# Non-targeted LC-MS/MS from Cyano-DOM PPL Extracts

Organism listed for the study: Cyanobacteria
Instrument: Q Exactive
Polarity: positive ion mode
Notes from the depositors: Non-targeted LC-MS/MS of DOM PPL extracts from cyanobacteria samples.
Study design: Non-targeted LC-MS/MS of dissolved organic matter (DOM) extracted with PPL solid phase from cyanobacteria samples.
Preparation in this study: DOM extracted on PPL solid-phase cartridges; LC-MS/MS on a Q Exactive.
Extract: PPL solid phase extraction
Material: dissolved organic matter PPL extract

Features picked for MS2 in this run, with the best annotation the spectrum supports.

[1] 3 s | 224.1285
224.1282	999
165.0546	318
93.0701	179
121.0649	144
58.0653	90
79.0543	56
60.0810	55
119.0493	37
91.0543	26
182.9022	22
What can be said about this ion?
Ion formula C12H18NO3+; adduct and structure open. Confidence 1.00.
Candidates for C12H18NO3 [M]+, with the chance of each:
tyrosine betaine, C[N+](C)(C)C(Cc1ccc(O)cc1)C(=O)O 10%
C[N+](C)(C)CC(OC(=O)O)c1ccccc1 (in silico) 5%
something else 85%
Assigned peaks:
224.1282 precursor
165.0546 C9H9O3+
121.0649 C8H9O+
119.0493 C8H7O+
93.0701 C7H9+
91.0543 C7H7+
79.0543 C6H7+
60.0810 C3H10N+
58.0653 C3H8N+

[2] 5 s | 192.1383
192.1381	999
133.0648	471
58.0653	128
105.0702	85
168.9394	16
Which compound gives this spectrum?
Ion formula C12H18NO+; adduct and structure open. Confidence 0.91.
Candidates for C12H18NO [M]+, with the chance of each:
(4-acetylphenyl)methyl-trimethylazanium, CC(=O)c1ccc(C[N+](C)(C)C)cc1 30%
something else 70%
Assigned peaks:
192.1381 precursor
133.0648 C9H9O+
105.0702 C8H9+
58.0653 C3H8N+

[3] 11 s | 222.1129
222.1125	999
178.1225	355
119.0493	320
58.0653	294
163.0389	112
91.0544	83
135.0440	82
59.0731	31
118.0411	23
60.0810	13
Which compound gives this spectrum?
Ion formula C12H16NO3+; adduct and structure open. Confidence 1.00.
Candidates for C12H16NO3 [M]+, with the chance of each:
C[N+](C)(C)CC(=O)c1ccc(C(=O)O)cc1 (in silico) 9%
C[N+](C)(C)C(C(=O)O)C(=O)c1ccccc1 (in silico) 7%
something else 84%
Assigned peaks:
222.1125 precursor
178.1225 C11H16NO+
163.0389 C9H7O3+
135.0440 C8H7O2+
119.0493 C8H7O+
91.0544 C7H7+
58.0653 C3H8N+

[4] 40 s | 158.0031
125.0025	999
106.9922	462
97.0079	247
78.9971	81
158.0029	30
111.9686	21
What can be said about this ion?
Unassigned.

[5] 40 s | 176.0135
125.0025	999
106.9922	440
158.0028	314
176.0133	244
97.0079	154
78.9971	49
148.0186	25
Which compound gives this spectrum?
No confident match or formula.

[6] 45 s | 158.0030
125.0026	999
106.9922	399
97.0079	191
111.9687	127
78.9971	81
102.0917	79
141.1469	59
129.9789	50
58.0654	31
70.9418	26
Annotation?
No confident match or formula.

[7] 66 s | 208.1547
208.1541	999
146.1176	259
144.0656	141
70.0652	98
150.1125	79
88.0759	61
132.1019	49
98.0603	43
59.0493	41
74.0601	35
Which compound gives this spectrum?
Ion formula C9H22NO4+; adduct and structure open. Confidence 0.93.
Assigned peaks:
208.1541 precursor
150.1125 C6H16NO3+
146.1176 C7H16NO2+
132.1019 C6H14NO2+
98.0603 C5H8NO+
88.0759 C4H10NO+
74.0601 C3H8NO+
70.0652 C4H8N+
59.0493 C3H7O+

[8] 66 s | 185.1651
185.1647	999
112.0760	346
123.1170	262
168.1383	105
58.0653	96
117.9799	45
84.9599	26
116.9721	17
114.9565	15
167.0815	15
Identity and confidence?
Ion formula C10H21N2O+; adduct and structure open. Confidence 0.96.
Assigned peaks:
185.1647 precursor
168.1383 C10H18NO+
123.1170 C9H15+
112.0760 C6H10NO+
58.0653 C3H8N+

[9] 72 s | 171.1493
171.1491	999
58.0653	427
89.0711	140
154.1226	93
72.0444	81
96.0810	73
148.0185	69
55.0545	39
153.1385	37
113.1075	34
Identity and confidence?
C9H19N2O+; most likely C9H18N2O as [M+H]+. No structure assigned. Confidence 0.86.
Candidates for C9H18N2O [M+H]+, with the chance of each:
CC1(C)CC(=NO)CC(C)(C)N1 10%
something else 90%
Assigned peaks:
171.1491 precursor
154.1226 C9H16NO+
153.1385 C9H17N2+
113.1075 C6H13N2+
96.0810 C6H10N+
89.0711 C3H9N2O+
72.0444 C3H6NO+
58.0653 C3H8N+
55.0545 C4H7+

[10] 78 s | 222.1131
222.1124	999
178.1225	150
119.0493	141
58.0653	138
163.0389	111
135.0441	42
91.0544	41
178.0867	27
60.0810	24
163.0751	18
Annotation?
Ion formula C12H16NO3+; adduct and structure open. Confidence 0.99.
Assigned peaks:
222.1124 precursor
178.1225 C11H16NO+
178.0867 C10H12NO2+
163.0751 C10H11O2+
163.0389 C9H7O3+
135.0441 C8H7O2+
119.0493 C8H7O+
91.0544 C7H7+
60.0810 C3H10N+
58.0653 C3H8N+

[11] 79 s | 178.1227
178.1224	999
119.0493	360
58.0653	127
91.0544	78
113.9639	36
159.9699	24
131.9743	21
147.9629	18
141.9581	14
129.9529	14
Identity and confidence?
Ion formula C11H16NO+; adduct and structure open. Confidence 1.00.
Candidates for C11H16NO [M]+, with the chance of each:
(3-formylphenyl)methyl-trimethylazanium, C[N+](C)(C)Cc1cccc(C=O)c1 9%
(2-formylphenyl)methyl-trimethylazanium, C[N+](C)(C)Cc1ccccc1C=O 9%
trimethyl(phenacyl)azanium, C[N+](C)(C)CC(=O)c1ccccc1 9%
(4-formylphenyl)methyl-trimethylazanium, C[N+](C)(C)Cc1ccc(C=O)cc1 4%
something else 69%
Assigned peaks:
178.1224 precursor
119.0493 C8H7O+
91.0544 C7H7+
58.0653 C3H8N+

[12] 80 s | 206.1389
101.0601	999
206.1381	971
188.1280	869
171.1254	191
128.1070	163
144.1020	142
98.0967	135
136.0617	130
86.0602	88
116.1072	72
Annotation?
C9H20NO4+; most likely C9H19NO4 as [M+H]+. No structure assigned. Confidence 0.94.
Assigned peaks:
206.1381 precursor
188.1280 C9H18NO3+
144.1020 C7H14NO2+
128.1070 C7H14NO+
116.1072 C6H14NO+
101.0601 C5H9O2+
98.0967 C6H12N+
86.0602 C4H8NO+

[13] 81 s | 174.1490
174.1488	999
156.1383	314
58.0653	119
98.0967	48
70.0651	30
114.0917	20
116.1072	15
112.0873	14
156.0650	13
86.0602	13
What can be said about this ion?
C9H20NO2+; most likely C9H19NO2 as [M+H]+. No structure assigned. Confidence 0.97.
Candidates, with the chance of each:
1-(2,6-dimethylmorpholin-4-yl)propan-2-ol, CC(O)CN1CC(C)OC(C)C1 as [M+H]+ 9%
Triisopropanolamine, CC(O)CN(CC(C)O)CC(C)O as [M+H-H2O]+ 6%
something else 85%
Assigned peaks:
174.1488 precursor
156.1383 C9H18NO+
116.1072 C6H14NO+
114.0917 C6H12NO+
98.0967 C6H12N+
86.0602 C4H8NO+
70.0651 C4H8N+
58.0653 C3H8N+

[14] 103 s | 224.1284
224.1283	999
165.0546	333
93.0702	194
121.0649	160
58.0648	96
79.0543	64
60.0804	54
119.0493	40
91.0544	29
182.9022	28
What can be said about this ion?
Ion formula C12H18NO3+; adduct and structure open. Confidence 1.00.
Assigned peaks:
224.1283 precursor
165.0546 C9H9O3+
121.0649 C8H9O+
119.0493 C8H7O+
93.0702 C7H9+
91.0544 C7H7+
79.0543 C6H7+
60.0804 C3H10N+
58.0648 C3H8N+

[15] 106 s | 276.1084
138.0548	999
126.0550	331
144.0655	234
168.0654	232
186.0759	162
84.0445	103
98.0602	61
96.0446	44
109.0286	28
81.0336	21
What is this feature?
Ion formula C11H18NO7+; adduct and structure open. Confidence 1.00.
Assigned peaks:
186.0759 C8H12NO4+
168.0654 C8H10NO3+
144.0655 C6H10NO3+
138.0548 C7H8NO2+
126.0550 C6H8NO2+
98.0602 C5H8NO+
96.0446 C5H6NO+
84.0445 C4H6NO+

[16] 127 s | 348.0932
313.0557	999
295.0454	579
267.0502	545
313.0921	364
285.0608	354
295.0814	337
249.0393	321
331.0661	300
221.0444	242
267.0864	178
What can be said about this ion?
C13H18NO10+; most likely C13H14O10 as [M+NH4]+. No structure assigned. Confidence 0.99.
Assigned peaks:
331.0661 C13H15O10+
313.0557 C13H13O9+
295.0454 C13H11O8+
285.0608 C12H13O8+
267.0502 C12H11O7+
249.0393 C12H9O6+
221.0444 C11H9O5+

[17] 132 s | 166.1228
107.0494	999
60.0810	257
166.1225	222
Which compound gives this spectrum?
Ion formula C10H16NO+; adduct and structure open. Confidence 1.00.
Assigned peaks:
166.1225 precursor
107.0494 C7H7O+
60.0810 C3H10N+

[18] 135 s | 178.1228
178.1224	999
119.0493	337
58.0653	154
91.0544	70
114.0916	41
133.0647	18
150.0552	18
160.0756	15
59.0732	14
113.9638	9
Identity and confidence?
Ion formula C11H16NO+; adduct and structure open. Confidence 1.00.
Candidates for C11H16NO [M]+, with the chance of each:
(3-formylphenyl)methyl-trimethylazanium, C[N+](C)(C)Cc1cccc(C=O)c1 15%
(2-formylphenyl)methyl-trimethylazanium, C[N+](C)(C)Cc1ccccc1C=O 15%
trimethyl(phenacyl)azanium, C[N+](C)(C)CC(=O)c1ccccc1 15%
(4-formylphenyl)methyl-trimethylazanium, C[N+](C)(C)Cc1ccc(C=O)cc1 4%
something else 51%
Assigned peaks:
178.1224 precursor
133.0647 C9H9O+
119.0493 C8H7O+
114.0916 C6H12NO+
91.0544 C7H7+
58.0653 C3H8N+

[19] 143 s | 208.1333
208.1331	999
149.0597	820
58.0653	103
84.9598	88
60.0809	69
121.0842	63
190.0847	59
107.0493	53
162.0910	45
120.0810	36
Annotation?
Ion formula C12H18NO2+; adduct and structure open. Confidence 1.00.
Assigned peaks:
208.1331 precursor
162.0910 C10H12NO+
149.0597 C9H9O2+
120.0810 C8H10N+
107.0493 C7H7O+
60.0809 C3H10N+
58.0653 C3H8N+

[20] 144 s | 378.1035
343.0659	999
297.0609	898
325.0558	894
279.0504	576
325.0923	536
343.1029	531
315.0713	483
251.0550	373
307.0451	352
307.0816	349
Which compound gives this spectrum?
C14H20NO11+; most likely C14H16O11 as [M+NH4]+. No structure assigned. Confidence 0.99.
Assigned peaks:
343.0659 C14H15O10+
325.0558 C14H13O9+
315.0713 C13H15O9+
307.0451 C14H11O8+
297.0609 C13H13O8+
279.0504 C13H11O7+
251.0550 C12H11O6+

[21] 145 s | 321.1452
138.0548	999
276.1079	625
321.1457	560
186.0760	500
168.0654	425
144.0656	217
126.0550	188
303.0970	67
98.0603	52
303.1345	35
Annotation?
Ion formula C16H21N2O5+; adduct and structure open. Confidence 0.98.
Assigned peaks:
321.1457 precursor
186.0760 C8H12NO4+
168.0654 C8H10NO3+
144.0656 C6H10NO3+
138.0548 C7H8NO2+
126.0550 C6H8NO2+
98.0603 C5H8NO+

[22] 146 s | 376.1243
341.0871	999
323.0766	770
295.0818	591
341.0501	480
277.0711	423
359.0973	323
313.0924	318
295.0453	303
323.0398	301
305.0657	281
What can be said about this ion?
C15H22NO10+; most likely C15H18O10 as [M+NH4]+. No structure assigned. Confidence 0.96.
Assigned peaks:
359.0973 C15H19O10+
341.0871 C15H17O9+
323.0766 C15H15O8+
313.0924 C14H17O8+
305.0657 C15H13O7+
295.0818 C14H15O7+
295.0453 C13H11O8+
277.0711 C14H13O6+

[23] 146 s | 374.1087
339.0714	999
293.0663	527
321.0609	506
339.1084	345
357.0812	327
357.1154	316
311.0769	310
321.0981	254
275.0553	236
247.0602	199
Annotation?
C15H20NO10+; most likely C15H16O10 as [M+NH4]+. No structure assigned. Confidence 0.98.
Assigned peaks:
357.0812 C15H17O10+
339.0714 C15H15O9+
321.0609 C15H13O8+
311.0769 C14H15O8+
293.0663 C14H13O7+
275.0553 C14H11O6+
247.0602 C13H11O5+

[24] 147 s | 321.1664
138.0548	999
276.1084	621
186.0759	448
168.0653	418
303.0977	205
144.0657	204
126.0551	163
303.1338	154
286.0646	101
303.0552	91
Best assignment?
Ion formula C13H25N2O7+; adduct and structure open. Confidence 1.00.
Assigned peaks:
276.1084 C11H18NO7+
186.0759 C8H12NO4+
168.0653 C8H10NO3+
144.0657 C6H10NO3+
138.0548 C7H8NO2+
126.0551 C6H8NO2+

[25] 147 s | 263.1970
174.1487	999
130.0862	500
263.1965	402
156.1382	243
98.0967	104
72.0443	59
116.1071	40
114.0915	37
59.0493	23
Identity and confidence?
C12H27N2O4+; most likely C12H26N2O4 as [M+H]+. No structure assigned. Confidence 0.98.
Assigned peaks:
263.1965 precursor
174.1487 C9H20NO2+
156.1382 C9H18NO+
130.0862 C6H12NO2+
98.0967 C6H12N+
72.0443 C3H6NO+

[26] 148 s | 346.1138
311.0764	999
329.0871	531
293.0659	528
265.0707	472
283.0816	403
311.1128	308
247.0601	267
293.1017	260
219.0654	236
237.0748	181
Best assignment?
C14H20NO9+; most likely C14H16O9 as [M+NH4]+. No structure assigned. Confidence 0.98.
Assigned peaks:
329.0871 C14H17O9+
311.0764 C14H15O8+
293.0659 C14H13O7+
283.0816 C13H15O7+
265.0707 C13H13O6+
247.0601 C13H11O5+
237.0748 C12H13O5+
219.0654 C12H11O4+

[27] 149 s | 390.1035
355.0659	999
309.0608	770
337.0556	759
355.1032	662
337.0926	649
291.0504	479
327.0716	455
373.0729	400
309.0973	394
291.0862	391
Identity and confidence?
C15H20NO11+; most likely C15H16O11 as [M+NH4]+. No structure assigned. Confidence 0.99.
Assigned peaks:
355.0659 C15H15O10+
337.0556 C15H13O9+
327.0716 C14H15O9+
309.0608 C14H13O8+
291.0504 C14H11O7+

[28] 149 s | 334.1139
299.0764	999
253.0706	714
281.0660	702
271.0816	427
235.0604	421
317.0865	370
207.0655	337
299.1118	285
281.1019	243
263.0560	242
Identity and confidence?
C13H20NO9+; most likely C13H16O9 as [M+NH4]+. No structure assigned. Confidence 0.99.
Assigned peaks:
317.0865 C13H17O9+
299.0764 C13H15O8+
281.0660 C13H13O7+
271.0816 C12H15O7+
263.0560 C13H11O6+
253.0706 C12H13O6+
235.0604 C12H11O5+
207.0655 C11H11O4+

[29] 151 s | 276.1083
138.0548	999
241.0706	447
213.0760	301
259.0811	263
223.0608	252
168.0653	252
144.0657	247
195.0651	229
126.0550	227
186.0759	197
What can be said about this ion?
Ion formula C11H18NO7+; adduct and structure open. Confidence 0.93.
Assigned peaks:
259.0811 C11H15O7+
241.0706 C11H13O6+
223.0608 C11H11O5+
213.0760 C10H13O5+
195.0651 C10H11O4+
186.0759 C8H12NO4+
168.0653 C8H10NO3+
144.0657 C6H10NO3+
138.0548 C7H8NO2+
126.0550 C6H8NO2+

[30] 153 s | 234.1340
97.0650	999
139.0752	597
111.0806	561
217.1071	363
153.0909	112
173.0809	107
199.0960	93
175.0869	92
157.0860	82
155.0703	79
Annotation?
C10H20NO5+; most likely C10H16O5 as [M+NH4]+. No structure assigned. Confidence 0.97.
Assigned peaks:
217.1071 C10H17O5+
199.0960 C10H15O4+
173.0809 C8H13O4+
157.0860 C8H13O3+
155.0703 C8H11O3+
153.0909 C9H13O2+
139.0752 C8H11O2+
111.0806 C7H11O+
97.0650 C6H9O+
